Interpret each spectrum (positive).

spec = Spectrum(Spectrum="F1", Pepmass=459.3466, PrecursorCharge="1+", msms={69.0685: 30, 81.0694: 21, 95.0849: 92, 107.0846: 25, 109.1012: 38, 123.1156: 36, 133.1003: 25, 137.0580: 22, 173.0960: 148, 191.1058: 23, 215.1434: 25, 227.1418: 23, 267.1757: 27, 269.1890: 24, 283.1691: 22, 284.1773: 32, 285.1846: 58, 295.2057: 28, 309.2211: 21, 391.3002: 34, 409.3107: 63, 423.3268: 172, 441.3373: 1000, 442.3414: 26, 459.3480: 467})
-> Ion formula C29H47O4+; adduct and structure open. Class: Steroids and steroid derivatives. (p = 0.99). Observed at 713 s.
Fragment ions: 459.3480: C29H47O4+ (precursor); 441.3373: C29H45O3+ (H2O lost); 409.3107: C28H41O2+ (CH6O2 lost); 285.1846: C19H25O2+; 173.0960: C12H13O+; 95.0849: C7H11+

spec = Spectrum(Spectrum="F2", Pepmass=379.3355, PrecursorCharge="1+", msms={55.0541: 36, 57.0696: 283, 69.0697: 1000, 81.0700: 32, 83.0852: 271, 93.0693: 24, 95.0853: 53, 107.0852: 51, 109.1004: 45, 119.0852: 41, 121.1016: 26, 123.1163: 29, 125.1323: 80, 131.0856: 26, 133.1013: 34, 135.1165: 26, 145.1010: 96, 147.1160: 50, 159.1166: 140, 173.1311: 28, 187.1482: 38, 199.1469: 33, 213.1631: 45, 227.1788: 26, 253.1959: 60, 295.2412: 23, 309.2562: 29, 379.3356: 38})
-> Ion formula C28H43+; adduct and structure open. Class: Steroids and steroid derivatives. (p = 1.00). Observed at 718 s.
Fragment ions: 379.3356: C28H43+ (precursor); 213.1631: C16H21+; 159.1166: C12H15+; 147.1160: C11H15+; 145.1010: C11H13+; 125.1323: C9H17+; 119.0852: C9H11+; 109.1004: C8H13+; 107.0852: C8H11+; 95.0853: C7H11+; 83.0852: C6H11+; 69.0697: C5H9+; 57.0696: C4H9+
Chance of each structure: Ergosterol, CC(C)C(C)C=CC(C)C1CCC2C3=CC=C4CC(O)CCC4(C)C3CCC21C as [M+H-H2O]+, p=0.26; CC(C)C(C)C=CC(C)C1CCC2C3C(O)C=C4CC(O)CCC4(C)C3CCC12C as [M+H-2H2O]+, p=0.08; CC1=C(C=CC2=CCCC3(C)C2CCC3C(C)C=CC(C)C(C)C)CC(O)CC1 as [M+H-H2O]+, p=0.04; ergosta-7,22-diene-3beta,6beta-diol, CC(C)C(C)C=CC(C)C1CCC2C3=CC(O)C4CC(O)CCC4(C)C3CCC21C as [M+H-2H2O]+, p=0.03; other, p=0.59

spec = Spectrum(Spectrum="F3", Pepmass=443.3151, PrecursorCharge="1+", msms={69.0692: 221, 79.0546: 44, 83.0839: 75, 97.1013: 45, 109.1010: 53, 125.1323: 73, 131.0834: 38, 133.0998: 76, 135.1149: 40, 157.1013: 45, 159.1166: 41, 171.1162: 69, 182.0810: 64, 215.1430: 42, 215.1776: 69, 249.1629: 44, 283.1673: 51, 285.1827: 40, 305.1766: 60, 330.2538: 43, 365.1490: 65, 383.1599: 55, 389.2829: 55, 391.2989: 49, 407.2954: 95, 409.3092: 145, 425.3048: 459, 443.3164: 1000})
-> Ion formula C28H43O4+; adduct and structure open. (p = 0.98). Observed at 725 s.
Fragment ions: 443.3164: C28H43O4+ (precursor); 425.3048: C28H41O3+ (H2O lost); 407.2954: C28H39O2+ (2 H2O lost); 389.2829: C28H37O+ (3 H2O lost); 283.1673: C19H23O2+; 215.1430: C15H19O+; 171.1162: C13H15+; 159.1166: C12H15+; 157.1013: C12H13+; 133.0998: C10H13+; 125.1323: C9H17+; 109.1010: C8H13+; 97.1013: C7H13+; 79.0546: C6H7+; 69.0692: C5H9+

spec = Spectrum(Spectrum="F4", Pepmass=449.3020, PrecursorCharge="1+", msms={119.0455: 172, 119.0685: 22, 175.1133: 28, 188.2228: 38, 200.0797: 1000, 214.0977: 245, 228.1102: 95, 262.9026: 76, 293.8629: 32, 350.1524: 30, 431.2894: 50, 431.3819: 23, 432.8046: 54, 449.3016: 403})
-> Ion formula C28H42NaO3+; adduct and structure open. Another ion of the same compound would help confirm this. (p = 0.95). Observed at 735 s.
Fragment ions: 449.3016: C28H42NaO3+ (precursor); 431.2894: C28H40NaO2+ (H2O lost); 214.0977: C14H14O2+•; 200.0797: C11H13NaO2+•; 119.0455: C6H8NaO+

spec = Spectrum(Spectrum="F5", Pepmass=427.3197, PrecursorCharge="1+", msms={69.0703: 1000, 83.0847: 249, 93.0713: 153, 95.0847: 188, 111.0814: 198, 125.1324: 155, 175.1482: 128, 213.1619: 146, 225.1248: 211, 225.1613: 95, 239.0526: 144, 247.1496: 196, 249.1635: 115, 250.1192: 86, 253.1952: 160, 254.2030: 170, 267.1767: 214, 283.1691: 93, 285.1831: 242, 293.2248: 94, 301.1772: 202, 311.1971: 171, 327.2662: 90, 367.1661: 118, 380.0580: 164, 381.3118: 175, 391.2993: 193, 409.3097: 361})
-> Ion formula C28H43O3+; adduct and structure open. (p = 0.98). Observed at 757 s.
Fragment ions: 409.3097: C28H41O2+ (H2O lost); 391.2993: C28H39O+ (2 H2O lost); 327.2662: C23H35O+; 293.2248: C22H29+; 285.1831: C19H25O2+; 283.1691: C19H23O2+; 254.2030: C19H26+•; 253.1952: C19H25+; 175.1482: C13H19+; 125.1324: C9H17+; 95.0847: C7H11+; 83.0847: C6H11+; 69.0703: C5H9+
Chance of each structure: 3beta,5alpha,9alpha-trihydroxyergosta-7,22-dien-6-one, CC(C)C(C)C=CC(C)C1CCC2C3=CC(=O)C4(O)CC(O)CCC4(C)C3(O)CCC21C as [M+H-H2O]+, p=0.21; C=C(CCC(C)C1CCC2C3=C(C=CC21C)C1(C)CCC(O)CC12OC2C3O)C(C)C as [M+H]+, p=0.06; other, p=0.73

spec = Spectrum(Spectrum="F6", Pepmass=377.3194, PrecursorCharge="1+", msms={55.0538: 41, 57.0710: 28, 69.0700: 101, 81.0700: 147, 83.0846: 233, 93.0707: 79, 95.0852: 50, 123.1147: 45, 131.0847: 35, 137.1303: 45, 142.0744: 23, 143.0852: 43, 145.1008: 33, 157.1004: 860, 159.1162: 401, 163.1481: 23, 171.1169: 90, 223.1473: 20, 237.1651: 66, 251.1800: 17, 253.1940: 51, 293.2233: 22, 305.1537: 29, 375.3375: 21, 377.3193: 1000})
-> Ion formula C28H41+; adduct and structure open. (p = 0.99). Observed at 760 s.
Fragment ions: 377.3193: C28H41+ (precursor); 253.1940: C19H25+; 171.1169: C13H15+; 159.1162: C12H15+; 157.1004: C12H13+; 143.0852: C11H11+; 131.0847: C10H11+; 95.0852: C7H11+; 83.0846: C6H11+; 81.0700: C6H9+; 69.0700: C5H9+; 55.0538: C4H7+
Chance of each structure for C28H44O2 [M+H-2H2O]+: CC1=C(C=CC2=CCCC3(C)C2CCC3C(C)C=CC(C)C(C)C)CC(O)CC1O, p=0.06; CC(C)C(C)C=CC(C)C1CCC2C3=C(CCC21C)C1(C)CCC(O)CC1(O)C=C3 (in silico), p=0.05; other, p=0.89

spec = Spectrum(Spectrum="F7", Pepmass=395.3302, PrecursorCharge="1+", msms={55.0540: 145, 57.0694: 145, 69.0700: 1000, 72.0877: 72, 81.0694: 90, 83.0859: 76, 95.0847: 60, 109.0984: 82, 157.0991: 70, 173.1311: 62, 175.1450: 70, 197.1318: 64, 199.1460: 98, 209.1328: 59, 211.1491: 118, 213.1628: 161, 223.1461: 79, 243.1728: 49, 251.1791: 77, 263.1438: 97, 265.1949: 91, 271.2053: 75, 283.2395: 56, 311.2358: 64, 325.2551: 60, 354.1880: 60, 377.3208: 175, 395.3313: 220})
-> Ion formula C28H43O+; adduct and structure open. (p = 0.98). Observed at 760 s.
Fragment ions: 395.3313: C28H43O+ (precursor); 377.3208: C28H41+ (H2O lost); 311.2358: C22H31O+ (C6H12 lost); 271.2053: C19H27O+; 265.1949: C20H25+; 251.1791: C19H23+; 243.1728: C17H23O+; 213.1628: C16H21+; 209.1328: C16H17+; 197.1318: C15H17+; 173.1311: C13H17+; 95.0847: C7H11+; 83.0859: C6H11+; 81.0694: C6H9+; 69.0700: C5H9+; 57.0694: C4H9+; 55.0540: C4H7+

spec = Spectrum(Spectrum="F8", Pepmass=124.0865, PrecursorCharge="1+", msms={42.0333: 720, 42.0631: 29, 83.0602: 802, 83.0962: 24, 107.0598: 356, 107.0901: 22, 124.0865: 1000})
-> Ion formula C6H10N3+; adduct and structure open. (p = 1.00). Observed at 767 s.
Fragment ions: 124.0865: C6H10N3+ (precursor); 107.0598: C6H7N2+ (NH3 lost); 83.0602: C4H7N2+ (C2H3N lost); 42.0333: C2H4N+ (C4H6N2 lost)

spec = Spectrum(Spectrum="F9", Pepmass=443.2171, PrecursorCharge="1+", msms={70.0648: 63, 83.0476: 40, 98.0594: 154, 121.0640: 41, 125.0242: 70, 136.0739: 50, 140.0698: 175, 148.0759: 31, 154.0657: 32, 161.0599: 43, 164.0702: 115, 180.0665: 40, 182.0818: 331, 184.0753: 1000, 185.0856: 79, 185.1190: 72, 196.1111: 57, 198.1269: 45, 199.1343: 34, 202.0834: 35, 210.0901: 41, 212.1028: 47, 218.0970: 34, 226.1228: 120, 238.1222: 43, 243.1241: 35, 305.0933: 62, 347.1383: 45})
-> Not annotated. Observed at 770 s.

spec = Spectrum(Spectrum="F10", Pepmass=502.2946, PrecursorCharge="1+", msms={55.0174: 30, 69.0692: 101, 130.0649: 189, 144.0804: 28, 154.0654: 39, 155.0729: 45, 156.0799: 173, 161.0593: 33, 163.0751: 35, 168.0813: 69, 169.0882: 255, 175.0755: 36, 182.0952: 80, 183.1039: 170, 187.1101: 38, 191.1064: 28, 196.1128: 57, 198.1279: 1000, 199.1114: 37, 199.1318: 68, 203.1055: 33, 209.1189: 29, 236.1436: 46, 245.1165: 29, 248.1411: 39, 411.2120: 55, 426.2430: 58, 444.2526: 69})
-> C32H40NO4+; most likely C32H39NO4 as [M+H]+. No structure assigned. (p = 0.97). Observed at 781 s.
Fragment ions: 444.2526: C29H34NO3+ (C3H6O lost); 426.2430: C29H32NO2+ (C3H8O2 lost); 236.1436: C17H18N+; 198.1279: C14H16N+; 183.1039: C13H13N+•; 182.0952: C13H12N+; 169.0882: C12H11N+•; 168.0813: C12H10N+; 156.0799: C11H10N+; 130.0649: C9H8N+; 69.0692: C5H9+
Chance of each structure for C32H39NO4 [M+H]+: C=CC(C)(C)c1cccc2[nH]c3c(c12)CC1CCC2(O)C4=CC(=O)C5OC4(CCC2(C)C31C)OC5(C)C, p=0.30; beta-Aflatrem, C=CC(C)(C)c1ccc2[nH]c3c(c2c1)CC1CCC2(O)C4=CC(=O)C5OC4(CCC2(C)C31C)OC5(C)C, p=0.19; other, p=0.51

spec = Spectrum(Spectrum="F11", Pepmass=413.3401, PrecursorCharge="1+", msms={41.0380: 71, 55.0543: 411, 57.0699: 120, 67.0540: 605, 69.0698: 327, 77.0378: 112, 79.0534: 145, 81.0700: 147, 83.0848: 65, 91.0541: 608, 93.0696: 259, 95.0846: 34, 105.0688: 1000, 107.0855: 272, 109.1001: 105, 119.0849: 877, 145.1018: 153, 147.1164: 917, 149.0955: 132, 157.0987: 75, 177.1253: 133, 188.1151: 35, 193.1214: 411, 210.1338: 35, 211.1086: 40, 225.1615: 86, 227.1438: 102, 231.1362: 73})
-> Best ion formula, uncertain: C28H45O2+. (p = 0.81). Observed at 814 s.
Fragment ions: 193.1214: C12H17O2+; 149.0955: C10H13O+; 147.1164: C11H15+; 145.1018: C11H13+; 119.0849: C9H11+; 109.1001: C8H13+; 107.0855: C8H11+; 105.0688: C8H9+; 93.0696: C7H9+; 91.0541: C7H7+; 83.0848: C6H11+; 81.0700: C6H9+; 79.0534: C6H7+; 77.0378: C6H5+; 69.0698: C5H9+; 67.0540: C5H7+; 57.0699: C4H9+; 55.0543: C4H7+; 41.0380: C3H5+

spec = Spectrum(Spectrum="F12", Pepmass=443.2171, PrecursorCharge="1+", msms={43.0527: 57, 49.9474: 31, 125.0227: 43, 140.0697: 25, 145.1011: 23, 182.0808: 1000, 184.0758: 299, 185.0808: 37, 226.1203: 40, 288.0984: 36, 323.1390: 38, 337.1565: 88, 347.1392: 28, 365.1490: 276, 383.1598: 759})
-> Ion formula C24H31N2O6+; adduct and structure open. (p = 0.95). Observed at 835 s.
Fragment ions: 383.1598: C21H23N2O5+ (C3H8O lost); 365.1490: C21H21N2O4+ (C3H10O2 lost); 184.0758: C12H10NO+; 182.0808: C9H12NO3+; 125.0227: C6H5O3+

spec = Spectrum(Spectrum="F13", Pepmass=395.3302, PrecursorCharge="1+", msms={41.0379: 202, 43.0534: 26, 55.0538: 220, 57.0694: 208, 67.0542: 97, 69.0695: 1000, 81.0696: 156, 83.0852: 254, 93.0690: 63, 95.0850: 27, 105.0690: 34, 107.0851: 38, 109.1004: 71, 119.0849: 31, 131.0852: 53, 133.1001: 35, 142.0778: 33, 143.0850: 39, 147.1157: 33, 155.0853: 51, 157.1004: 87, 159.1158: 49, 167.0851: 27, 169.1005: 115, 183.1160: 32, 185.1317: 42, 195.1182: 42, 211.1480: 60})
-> C28H43O+; most likely C28H42O as [M+H]+. No structure assigned. (p = 0.80). Observed at 838 s.
Fragment ions: 211.1480: C16H19+; 185.1317: C14H17+; 169.1005: C13H13+; 159.1158: C12H15+; 157.1004: C12H13+; 155.0853: C12H11+; 131.0852: C10H11+; 109.1004: C8H13+; 93.0690: C7H9+; 83.0852: C6H11+; 81.0696: C6H9+; 69.0695: C5H9+; 67.0542: C5H7+; 57.0694: C4H9+; 55.0538: C4H7+; 41.0379: C3H5+
Chance of each structure: CC(C)C(C)C=CC(C)C1CC=C2C3=C(CCC21C)C1(C)CCC(O)CC1=CC3 as [M+H]+, p=0.30; Cc1c2c(cc3c1CCC1(C)C3CCC1C(C)C=CC(C)C(C)C)CC(O)CC2 as [M+H]+, p=0.08; Cerevisterol, CC(C)C(C)C=CC(C)C1CCC2C3=CC(O)C4(O)CC(O)CCC4(C)C3CCC21C as [M+H-2H2O]+, p=0.05; other, p=0.57

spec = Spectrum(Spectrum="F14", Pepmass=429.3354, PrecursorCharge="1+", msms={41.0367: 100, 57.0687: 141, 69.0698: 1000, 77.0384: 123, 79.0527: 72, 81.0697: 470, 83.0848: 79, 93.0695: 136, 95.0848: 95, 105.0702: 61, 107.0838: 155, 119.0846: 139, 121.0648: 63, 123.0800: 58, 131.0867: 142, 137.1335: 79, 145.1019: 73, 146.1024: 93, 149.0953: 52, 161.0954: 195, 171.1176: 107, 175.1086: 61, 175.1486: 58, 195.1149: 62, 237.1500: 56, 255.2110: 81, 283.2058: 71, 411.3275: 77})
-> Ion formula C28H45O3+; adduct and structure open. (p = 1.00). Observed at 843 s.
Fragment ions: 283.2058: C20H27O+; 255.2110: C19H27+; 175.1486: C13H19+; 161.0954: C11H13O+; 149.0953: C10H13O+; 123.0800: C8H11O+; 121.0648: C8H9O+; 119.0846: C9H11+; 105.0702: C8H9+; 95.0848: C7H11+; 93.0695: C7H9+; 83.0848: C6H11+; 81.0697: C6H9+; 77.0384: C6H5+; 69.0698: C5H9+

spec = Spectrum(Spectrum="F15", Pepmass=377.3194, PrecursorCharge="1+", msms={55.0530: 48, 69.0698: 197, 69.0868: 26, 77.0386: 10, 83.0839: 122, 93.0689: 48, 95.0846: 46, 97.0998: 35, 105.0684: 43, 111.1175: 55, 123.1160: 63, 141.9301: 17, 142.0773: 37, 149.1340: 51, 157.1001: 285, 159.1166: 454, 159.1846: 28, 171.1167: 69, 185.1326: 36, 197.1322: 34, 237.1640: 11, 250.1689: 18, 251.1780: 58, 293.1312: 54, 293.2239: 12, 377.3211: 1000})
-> Ion formula C28H41+; adduct and structure open. (p = 0.99). Observed at 843 s.
Fragment ions: 377.3211: C28H41+ (precursor); 251.1780: C19H23+; 197.1322: C15H17+; 185.1326: C14H17+; 171.1167: C13H15+; 159.1166: C12H15+; 157.1001: C12H13+; 123.1160: C9H15+; 111.1175: C8H15+; 95.0846: C7H11+; 93.0689: C7H9+; 69.0698: C5H9+
Chance of each structure for C28H44O2 [M+H-2H2O]+: CC1=C(C=CC2=CCCC3(C)C2CCC3C(C)C=CC(C)C(C)C)CC(O)CC1O, p=0.06; CC(C)C(C)C=CC(C)C1CCC2C3=C(CCC21C)C1(C)CCC(O)CC1(O)C=C3 (in silico), p=0.05; other, p=0.89

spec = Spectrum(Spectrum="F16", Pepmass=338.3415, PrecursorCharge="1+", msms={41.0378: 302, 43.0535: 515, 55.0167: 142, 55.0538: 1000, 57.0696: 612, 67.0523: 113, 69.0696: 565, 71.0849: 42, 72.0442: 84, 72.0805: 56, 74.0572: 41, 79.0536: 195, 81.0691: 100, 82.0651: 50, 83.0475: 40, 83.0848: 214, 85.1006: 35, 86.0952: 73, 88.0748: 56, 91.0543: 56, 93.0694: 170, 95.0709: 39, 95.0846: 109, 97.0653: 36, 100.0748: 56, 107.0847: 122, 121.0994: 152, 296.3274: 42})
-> Ion formula C22H44NO+; adduct and structure open. Class: Fatty Acyls. (p = 1.00). Observed at 847 s.
Fragment ions: 107.0847: C8H11+; 100.0748: C5H10NO+; 95.0846: C7H11+; 93.0694: C7H9+; 91.0543: C7H7+; 88.0748: C4H10NO+; 86.0952: C5H12N+; 83.0848: C6H11+; 82.0651: C5H8N+; 81.0691: C6H9+; 79.0536: C6H7+; 72.0805: C4H10N+; 72.0442: C3H6NO+; 71.0849: C5H11+; 69.0696: C5H9+; 57.0696: C4H9+; 55.0538: C4H7+; 55.0167: C3H3O+; 43.0535: C3H7+; 41.0378: C3H5+

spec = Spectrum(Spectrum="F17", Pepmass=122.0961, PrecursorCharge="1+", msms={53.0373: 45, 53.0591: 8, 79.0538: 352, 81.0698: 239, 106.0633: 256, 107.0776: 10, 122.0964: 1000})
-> Ion formula C8H12N+; adduct and structure open. Class: Pyridines and derivatives. (p = 1.00). Observed at 859 s.
Fragment ions: 122.0964: C8H12N+ (precursor); 81.0698: C6H9+ (C2H3N lost); 79.0538: C6H7+ (C2H5N lost)

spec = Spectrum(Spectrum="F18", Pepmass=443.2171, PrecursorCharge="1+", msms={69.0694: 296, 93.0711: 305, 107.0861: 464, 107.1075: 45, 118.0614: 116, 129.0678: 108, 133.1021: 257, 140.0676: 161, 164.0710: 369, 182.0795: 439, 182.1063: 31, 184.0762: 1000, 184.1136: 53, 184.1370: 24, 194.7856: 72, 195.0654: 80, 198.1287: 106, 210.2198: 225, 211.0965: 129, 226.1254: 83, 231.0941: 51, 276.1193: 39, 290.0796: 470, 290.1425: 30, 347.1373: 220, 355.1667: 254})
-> Unassigned. Observed at 871 s.

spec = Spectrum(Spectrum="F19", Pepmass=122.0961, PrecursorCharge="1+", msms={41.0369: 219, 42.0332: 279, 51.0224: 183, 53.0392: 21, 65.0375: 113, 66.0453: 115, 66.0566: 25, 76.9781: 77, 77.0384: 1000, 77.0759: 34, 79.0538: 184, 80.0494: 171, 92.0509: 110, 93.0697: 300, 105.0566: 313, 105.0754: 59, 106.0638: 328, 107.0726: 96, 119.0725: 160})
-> C8H12N+; most likely C8H11N as [M+H]+. No structure assigned. (p = 0.95). Observed at 882 s.
Fragment ions: 93.0697: C7H9+ (CH3N lost); 80.0494: C5H6N+ (C3H6 lost); 79.0538: C6H7+ (C2H5N lost); 77.0384: C6H5+ (C2H7N lost); 65.0375: C5H5+ (C3H7N lost); 51.0224: C4H3+ (C4H9N lost); 42.0332: C2H4N+ (C6H8 lost)
Chance of each structure for C8H11N [M+H]+: 2,4,6-Trimethylpyridine, Cc1cc(C)nc(C)c1, p=0.27; N,N-Dimethylaniline, CN(C)c1ccccc1, p=0.15; 2,4-Dimethylaniline, Cc1ccc(N)c(C)c1, p=0.09; 2,5-Xylidine, Cc1ccc(C)c(N)c1, p=0.05; other, p=0.44

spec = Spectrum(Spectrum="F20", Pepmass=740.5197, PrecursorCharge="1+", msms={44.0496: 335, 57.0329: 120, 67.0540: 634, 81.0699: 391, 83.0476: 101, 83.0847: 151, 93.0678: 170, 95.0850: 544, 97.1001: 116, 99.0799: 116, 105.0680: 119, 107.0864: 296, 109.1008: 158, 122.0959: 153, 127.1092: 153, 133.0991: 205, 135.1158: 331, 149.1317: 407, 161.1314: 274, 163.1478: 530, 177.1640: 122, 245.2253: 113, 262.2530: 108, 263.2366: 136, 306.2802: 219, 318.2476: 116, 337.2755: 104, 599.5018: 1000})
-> phosphatidylethanolamine; PE 36:4; C41H74NO8P; [M+H]+. Observed at 892 s.
Fragment ions: 599.5018: C39H67O4+; 337.2755: C24H35N+•; 263.2366: C18H31O+; 262.2530: C18H32N+; 245.2253: C18H29+; 177.1640: C13H21+; 163.1478: C12H19+; 161.1314: C12H17+; 149.1317: C11H17+; 135.1158: C10H15+; 122.0959: C8H12N+; 109.1008: C8H13+; 99.0799: C6H11O+; 97.1001: C7H13+; 95.0850: C7H11+; 83.0847: C6H11+; 81.0699: C6H9+; 67.0540: C5H7+; 57.0329: C3H5O+; 44.0496: C2H6N+

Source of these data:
Sample origin: Aspergillus section Flavi
Acquired on: Agilent Quadrupole Time-of-Flight LC/MS
Study design: Twenty-eight Aspergillus section Flavi species, one representative strain each, were grown on CYA agar and extracted to compare their secondary metabolite profiles. LC-MS/MS with molecular networking and in-house dereplication was used to map chemodiversity against taxonomy.
Time: 7 days
Medium: Czapek yeast agar (CYA)
Material: agar culture plugs
Extract: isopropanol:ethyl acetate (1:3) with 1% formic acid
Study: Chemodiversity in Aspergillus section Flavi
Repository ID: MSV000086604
